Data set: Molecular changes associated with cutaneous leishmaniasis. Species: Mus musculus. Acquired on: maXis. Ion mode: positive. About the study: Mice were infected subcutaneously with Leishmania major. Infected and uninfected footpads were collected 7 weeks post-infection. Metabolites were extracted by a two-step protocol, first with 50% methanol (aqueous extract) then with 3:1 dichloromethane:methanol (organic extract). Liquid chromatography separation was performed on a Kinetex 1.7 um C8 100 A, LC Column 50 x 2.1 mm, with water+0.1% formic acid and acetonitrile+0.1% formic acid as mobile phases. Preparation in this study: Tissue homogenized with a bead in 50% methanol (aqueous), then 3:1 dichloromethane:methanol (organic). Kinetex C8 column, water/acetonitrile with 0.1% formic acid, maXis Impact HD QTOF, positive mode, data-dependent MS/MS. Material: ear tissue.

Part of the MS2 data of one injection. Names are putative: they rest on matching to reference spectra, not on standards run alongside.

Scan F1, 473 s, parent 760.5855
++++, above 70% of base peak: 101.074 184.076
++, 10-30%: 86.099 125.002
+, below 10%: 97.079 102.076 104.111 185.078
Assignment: Level 3: PC 34:1 | C42H82NO8P | [M+H]+.

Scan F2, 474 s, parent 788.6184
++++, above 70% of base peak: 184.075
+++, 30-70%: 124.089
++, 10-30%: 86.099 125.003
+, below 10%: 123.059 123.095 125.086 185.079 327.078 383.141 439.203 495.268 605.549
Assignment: phosphatidylcholine; PC 36:1; C44H86NO8P; [M+H]+.

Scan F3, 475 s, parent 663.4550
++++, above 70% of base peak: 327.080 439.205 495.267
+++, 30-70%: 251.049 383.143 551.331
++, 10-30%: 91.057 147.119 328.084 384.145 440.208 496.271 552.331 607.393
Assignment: Tentative: Tris(2,4-di-tert-butylphenyl)phosphate (C42H63O4P, [M+H]+), CC(C)(C)c1ccc(OP(=O)(Oc2ccc(C(C)(C)C)cc2C(C)(C)C)Oc2ccc(C(C)(C)C)cc2C(C)(C)C)c(C(C)(C)C)c1, or a close isomer.

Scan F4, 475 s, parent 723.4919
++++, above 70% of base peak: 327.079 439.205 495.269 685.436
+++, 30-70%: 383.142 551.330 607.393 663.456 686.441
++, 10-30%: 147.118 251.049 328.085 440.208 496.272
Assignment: Not annotated.

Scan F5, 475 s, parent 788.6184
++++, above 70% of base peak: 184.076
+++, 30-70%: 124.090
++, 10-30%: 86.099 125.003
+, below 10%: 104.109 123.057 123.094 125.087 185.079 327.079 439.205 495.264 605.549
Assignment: Lipid: PC 36:1 (C44H86NO8P, [M+H]+).

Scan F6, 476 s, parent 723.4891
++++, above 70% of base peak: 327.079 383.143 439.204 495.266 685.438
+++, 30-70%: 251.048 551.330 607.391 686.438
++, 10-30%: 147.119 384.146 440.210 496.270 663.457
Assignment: No confident match or formula.

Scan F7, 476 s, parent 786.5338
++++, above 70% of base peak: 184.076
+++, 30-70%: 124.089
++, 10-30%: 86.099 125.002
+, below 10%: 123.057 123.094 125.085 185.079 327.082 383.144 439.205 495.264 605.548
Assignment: Unassigned.

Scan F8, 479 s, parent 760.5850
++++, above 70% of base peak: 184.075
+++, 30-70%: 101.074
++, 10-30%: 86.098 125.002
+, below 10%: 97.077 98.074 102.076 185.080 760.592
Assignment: Fragments are those of a phosphatidylcholine. Mass fits PC 34:1, C42H82NO8P, as [M+H]+.

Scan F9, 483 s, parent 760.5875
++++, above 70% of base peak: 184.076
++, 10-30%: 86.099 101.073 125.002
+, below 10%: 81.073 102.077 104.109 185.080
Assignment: Lipid: PC 34:1 (C42H82NO8P, [M+H]+). Only the total of carbons and double bonds is known.

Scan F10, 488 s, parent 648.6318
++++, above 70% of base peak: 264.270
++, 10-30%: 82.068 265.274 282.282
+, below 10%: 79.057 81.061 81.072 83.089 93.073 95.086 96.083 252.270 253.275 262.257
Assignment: [M+H]+ of Cer 18:1;O2/24:1, C42H81NO3 (rule-based lipid annotation).

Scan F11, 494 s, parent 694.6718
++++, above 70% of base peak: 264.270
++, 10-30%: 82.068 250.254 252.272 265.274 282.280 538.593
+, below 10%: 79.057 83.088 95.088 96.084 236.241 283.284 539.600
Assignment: C44H88NO4+; most likely C44H87NO4 as [M+H]+. No structure assigned. Class: Sphingolipids.

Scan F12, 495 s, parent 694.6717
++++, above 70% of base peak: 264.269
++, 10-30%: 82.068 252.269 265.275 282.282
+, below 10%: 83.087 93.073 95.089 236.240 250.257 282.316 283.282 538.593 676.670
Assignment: C44H88NO4+; most likely C44H87NO4 as [M+H]+. No structure assigned. Class: Sphingolipids.

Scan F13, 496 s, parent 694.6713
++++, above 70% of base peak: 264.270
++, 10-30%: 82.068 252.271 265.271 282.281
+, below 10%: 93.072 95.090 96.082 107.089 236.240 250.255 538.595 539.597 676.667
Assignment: C44H88NO4+; most likely C44H87NO4 as [M+H]+. No structure assigned. Class: Sphingolipids.

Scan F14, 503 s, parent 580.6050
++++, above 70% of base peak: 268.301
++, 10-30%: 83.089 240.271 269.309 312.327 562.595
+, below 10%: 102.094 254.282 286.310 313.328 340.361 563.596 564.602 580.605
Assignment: C38H78NO2+; most likely C38H77NO2 as [M+H]+. No structure assigned.
Ranked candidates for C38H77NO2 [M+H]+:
- N-(1-hydroxyoctadecan-2-yl)icosanamide, CCCCCCCCCCCCCCCCCCCC(=O)NC(CO)CCCCCCCCCCCCCCCC 0.08
- N-[(2S,3R)-3-hydroxyoctadecan-2-yl]icosanamide, CCCCCCCCCCCCCCCCCCCC(=O)NC(C)C(O)CCCCCCCCCCCCCCC 0.03
- not listed 0.89

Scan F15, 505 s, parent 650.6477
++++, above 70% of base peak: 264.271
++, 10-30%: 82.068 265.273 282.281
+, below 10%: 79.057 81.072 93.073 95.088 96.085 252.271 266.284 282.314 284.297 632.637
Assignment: Cer 18:1;O2/24:0, C42H83NO3, [M+H]+; ceramide by its class-specific fragments. Double-bond positions are not determined.

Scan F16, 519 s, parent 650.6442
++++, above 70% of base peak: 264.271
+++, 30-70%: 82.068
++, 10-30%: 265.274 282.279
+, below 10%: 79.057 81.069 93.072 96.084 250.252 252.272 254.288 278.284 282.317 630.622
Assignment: [M+H]+ of Cer 18:1;O2/24:0, C42H83NO3 (rule-based lipid annotation).

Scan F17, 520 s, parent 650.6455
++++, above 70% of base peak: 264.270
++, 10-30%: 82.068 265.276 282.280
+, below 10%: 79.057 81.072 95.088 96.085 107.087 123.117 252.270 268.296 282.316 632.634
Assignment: ceramide; Cer 18:1;O2/24:0; C42H83NO3; [M+H]+. Double-bond positions are not determined.

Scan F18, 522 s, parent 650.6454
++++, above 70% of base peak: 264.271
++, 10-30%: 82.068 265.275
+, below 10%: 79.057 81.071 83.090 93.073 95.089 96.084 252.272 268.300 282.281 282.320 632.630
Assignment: Fragments are those of a ceramide. Mass fits Cer 18:1;O2/24:0, C42H83NO3, as [M+H]+. Double-bond positions are not determined.

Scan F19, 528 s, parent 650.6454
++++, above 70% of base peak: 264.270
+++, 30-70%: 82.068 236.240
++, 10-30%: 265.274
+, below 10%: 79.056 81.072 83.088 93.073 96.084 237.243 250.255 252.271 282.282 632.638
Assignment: ceramide; Cer 42:1;O2; C42H83NO3; [M+H]+. Only the total of carbons and double bonds is known.

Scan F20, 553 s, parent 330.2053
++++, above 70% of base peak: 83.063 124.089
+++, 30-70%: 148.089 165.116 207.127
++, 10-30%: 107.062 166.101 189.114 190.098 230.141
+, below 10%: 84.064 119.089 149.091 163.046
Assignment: No confident match or formula.

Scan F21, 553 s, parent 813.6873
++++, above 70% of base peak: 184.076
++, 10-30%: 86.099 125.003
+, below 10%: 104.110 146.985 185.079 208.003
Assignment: Lipid SM 42:2;O2 (C47H93N2O6P, [M+H]+); chains and positions are not fixed.

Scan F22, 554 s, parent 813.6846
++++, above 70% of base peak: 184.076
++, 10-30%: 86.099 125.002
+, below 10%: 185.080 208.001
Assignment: [M+H]+ of SM 42:2;O2, C47H93N2O6P (rule-based lipid annotation). Sum composition; the individual chains are not resolved.

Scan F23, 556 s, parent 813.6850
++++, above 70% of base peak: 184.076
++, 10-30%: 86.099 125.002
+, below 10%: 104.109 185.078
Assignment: sphingomyelin; SM 42:2;O2; C47H93N2O6P; [M+H]+. Sum composition; the individual chains are not resolved.
